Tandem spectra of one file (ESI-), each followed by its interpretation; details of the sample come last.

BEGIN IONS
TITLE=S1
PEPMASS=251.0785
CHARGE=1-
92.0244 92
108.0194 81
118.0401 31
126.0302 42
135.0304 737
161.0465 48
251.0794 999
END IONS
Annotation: Deoxyinosine, C10H12N4O4, [M-H]-, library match (level 2). SMILES OCC1OC(n2cnc3c(O)ncnc32)CC1O. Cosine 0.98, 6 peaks. Elutes at 396 s.
Peaks:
126.0302 C4H4N3O2-
135.0304 C5H3N4O-
161.0465 C7H5N4O-
251.0794 C10H11N4O4- (precursor)

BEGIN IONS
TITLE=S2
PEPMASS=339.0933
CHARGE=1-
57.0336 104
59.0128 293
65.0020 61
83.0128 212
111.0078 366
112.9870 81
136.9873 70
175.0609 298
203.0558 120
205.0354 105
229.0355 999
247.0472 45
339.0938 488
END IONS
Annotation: Likely formula C12H20O11 ([M-H]-, ion C12H19O11-). Elutes at 434 s.
Peaks:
57.0336 C3H5O-
175.0609 C7H11O5-
203.0558 C8H11O6-
205.0354 C7H9O7-
229.0355 C9H9O7-
247.0472 C9H11O8-
339.0938 C12H19O11- (precursor)
Candidates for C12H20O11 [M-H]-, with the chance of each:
O=C(CC(O)(CC(=O)OCC(O)CO)C(=O)O)OCC(O)CO (0.31)
O=C(O)CC(O)(CC(=O)OCC(O)CO)C(=O)OCC(O)CO (0.14)
not listed (0.55)

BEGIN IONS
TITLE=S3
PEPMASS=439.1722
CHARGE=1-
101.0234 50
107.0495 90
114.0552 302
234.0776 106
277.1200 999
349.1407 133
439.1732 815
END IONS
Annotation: Likely formula C20H28N2O9 ([M-H]-, ion C20H27N2O9-). Elutes at 398 s.
Peaks:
107.0495 C7H7O-
114.0552 C5H8NO2-
234.0776 C12H12NO4-
277.1200 C14H17N2O4-
349.1407 C17H21N2O6-
439.1732 C20H27N2O9- (precursor)
Candidates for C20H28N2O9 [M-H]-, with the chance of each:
NC(Cc1ccc(O)cc1)C(=O)N1CCCC1C(=O)OCC1OC(O)C(O)C(O)C1O (0.12)
O=C(CNC(Cc1ccc(O)cc1)C(=O)N1CCCC1C(=O)O)C(O)C(O)C(O)CO (in silico) (0.08)
O=C(O)C1CCCN1C(=O)C(Cc1ccc(O)cc1)NCC1(O)OC(CO)C(O)C1O (in silico) (0.05)
not listed (0.75)

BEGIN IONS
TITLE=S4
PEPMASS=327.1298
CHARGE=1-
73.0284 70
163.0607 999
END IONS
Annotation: Composition C12H23O10-; not identified further. Elutes at 478 s.
Peaks:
163.0607 C6H11O5-

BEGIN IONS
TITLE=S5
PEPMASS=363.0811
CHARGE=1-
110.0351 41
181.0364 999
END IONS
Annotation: Composition C12H11N8O6-; not identified further. Another ion of the same compound would help confirm this. Elutes at 442 s.
Peaks:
181.0364 C6H5N4O3-

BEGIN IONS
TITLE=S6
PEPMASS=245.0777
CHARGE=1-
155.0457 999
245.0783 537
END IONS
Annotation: Composition C9H13N2O6-; not identified further. Elutes at 471 s.
Peaks:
155.0457 C6H7N2O3-
245.0783 C9H13N2O6- (precursor)

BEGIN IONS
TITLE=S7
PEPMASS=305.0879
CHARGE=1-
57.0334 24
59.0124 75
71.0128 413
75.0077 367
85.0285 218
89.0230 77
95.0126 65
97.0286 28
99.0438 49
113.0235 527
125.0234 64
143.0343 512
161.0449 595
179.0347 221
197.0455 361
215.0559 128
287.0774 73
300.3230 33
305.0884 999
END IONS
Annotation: Likely formula C12H18O9 ([M-H]-, ion C12H17O9-). Elutes at 420 s.
Peaks:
97.0286 C5H5O2-
113.0235 C5H5O3-
143.0343 C6H7O4-
161.0449 C6H9O5-
179.0347 C9H7O4-
197.0455 C9H9O5-
215.0559 C9H11O6-
287.0774 C12H15O8-
305.0884 C12H17O9- (precursor)

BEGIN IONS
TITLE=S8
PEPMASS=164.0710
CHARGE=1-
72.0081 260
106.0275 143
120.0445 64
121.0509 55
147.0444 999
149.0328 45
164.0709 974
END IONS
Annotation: Best structure, with high confidence: Phenylalanine, NC(Cc1ccccc1)C(=O)O (C9H11NO2, [M-H]-). Elutes at 413 s.
Peaks:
147.0444 C9H7O2-
164.0709 C9H10NO2- (precursor)
Candidates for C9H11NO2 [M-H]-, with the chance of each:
Phenylalanine, NC(Cc1ccccc1)C(=O)O (0.94)
not listed (0.06)

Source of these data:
Sample origin: Homo sapiens
Acquired on: Thermo Q Exactive HF hybrid Orbitrap
Study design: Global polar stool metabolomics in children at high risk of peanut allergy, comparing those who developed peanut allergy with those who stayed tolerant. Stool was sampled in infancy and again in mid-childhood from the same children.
Material: feces
Time: infancy
Clinical group: peanut allergic
Sample metadata: chromatography: HILIC; SeQuant ZIC-pHILIC (150 x 2.1 mm,5um); allergic infant: Allergic infant
Data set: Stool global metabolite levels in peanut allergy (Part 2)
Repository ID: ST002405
